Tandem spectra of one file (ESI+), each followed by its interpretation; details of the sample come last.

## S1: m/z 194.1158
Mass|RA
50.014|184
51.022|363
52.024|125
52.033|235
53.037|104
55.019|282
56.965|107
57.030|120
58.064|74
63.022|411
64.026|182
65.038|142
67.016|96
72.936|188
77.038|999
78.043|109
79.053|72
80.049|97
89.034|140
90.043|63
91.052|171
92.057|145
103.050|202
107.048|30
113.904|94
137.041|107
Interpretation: Composition C11H16NO2+; not identified further. Confidence 0.99. RT 54 s.
Peaks: 51.022: C4H3+ | 55.019: C3H3O+ | 58.064: C3H8N+ | 63.022: C5H3+ | 65.038: C5H5+ | 67.016: C4H3O+ | 77.038: C6H5+ | 79.053: C6H7+ | 80.049: C5H6N+

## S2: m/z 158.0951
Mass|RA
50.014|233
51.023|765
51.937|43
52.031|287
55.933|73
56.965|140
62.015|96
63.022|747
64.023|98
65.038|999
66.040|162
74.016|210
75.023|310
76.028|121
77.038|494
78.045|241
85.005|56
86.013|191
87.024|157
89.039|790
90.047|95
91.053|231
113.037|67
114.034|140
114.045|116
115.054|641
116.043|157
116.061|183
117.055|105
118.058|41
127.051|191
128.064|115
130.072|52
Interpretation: Formula C11H11N, ion [M+H]+. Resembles 2,6-Dimethylquinoline (Cc1ccc2nc(C)ccc2c1) but not peak for peak; possibly an isomer. Belongs to Organoheterocyclic compounds / Quinolines and derivatives. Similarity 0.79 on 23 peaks. RT 59 s.
Peaks: 51.023: C4H3+ | 63.022: C5H3+ | 65.038: C5H5+ | 77.038: C6H5+ | 89.039: C7H5+ | 91.053: C7H7+ | 113.037: C9H5+ | 115.054: C9H7+

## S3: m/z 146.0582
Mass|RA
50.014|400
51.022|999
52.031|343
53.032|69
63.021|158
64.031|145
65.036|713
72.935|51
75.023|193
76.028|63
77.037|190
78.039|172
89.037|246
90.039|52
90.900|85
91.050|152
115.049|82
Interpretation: Composition C9H8NO+; not identified further. Confidence 1.00. RT 68 s.
Peaks: 51.022: C4H3+ | 63.021: C5H3+ | 77.037: C6H5+ | 89.037: C7H5+

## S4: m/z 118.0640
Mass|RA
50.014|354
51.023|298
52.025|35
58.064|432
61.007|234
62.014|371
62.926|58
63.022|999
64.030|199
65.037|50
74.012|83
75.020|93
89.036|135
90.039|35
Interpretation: Composition C8H8N+; not identified further. Class: Indoles and derivatives. Confidence 1.00. RT 90 s.
Peaks: 51.023: C4H3+ | 63.022: C5H3+ | 65.037: C5H5+

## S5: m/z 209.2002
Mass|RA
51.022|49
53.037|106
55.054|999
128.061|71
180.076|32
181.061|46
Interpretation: Composition C13H25N2+; not identified further. Confidence 0.98. RT 95 s.
Peaks: 51.022: C4H3+ | 53.037: C4H5+ | 55.054: C4H7+
Candidates for C13H24N2 [M+H]+, with the chance of each: N,N'-dicyclohexylmethanimidamide, C(=NC1CCCCC1)NC1CCCCC1: 0.14 | not listed: 0.86

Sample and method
Sample origin: Antarctic bacteria
Acquired on: Agilent QTOF
Study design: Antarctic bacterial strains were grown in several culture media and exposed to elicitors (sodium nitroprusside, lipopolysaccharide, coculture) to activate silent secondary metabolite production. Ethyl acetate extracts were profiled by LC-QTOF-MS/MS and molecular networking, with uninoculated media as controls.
Run details: medium: ES
Data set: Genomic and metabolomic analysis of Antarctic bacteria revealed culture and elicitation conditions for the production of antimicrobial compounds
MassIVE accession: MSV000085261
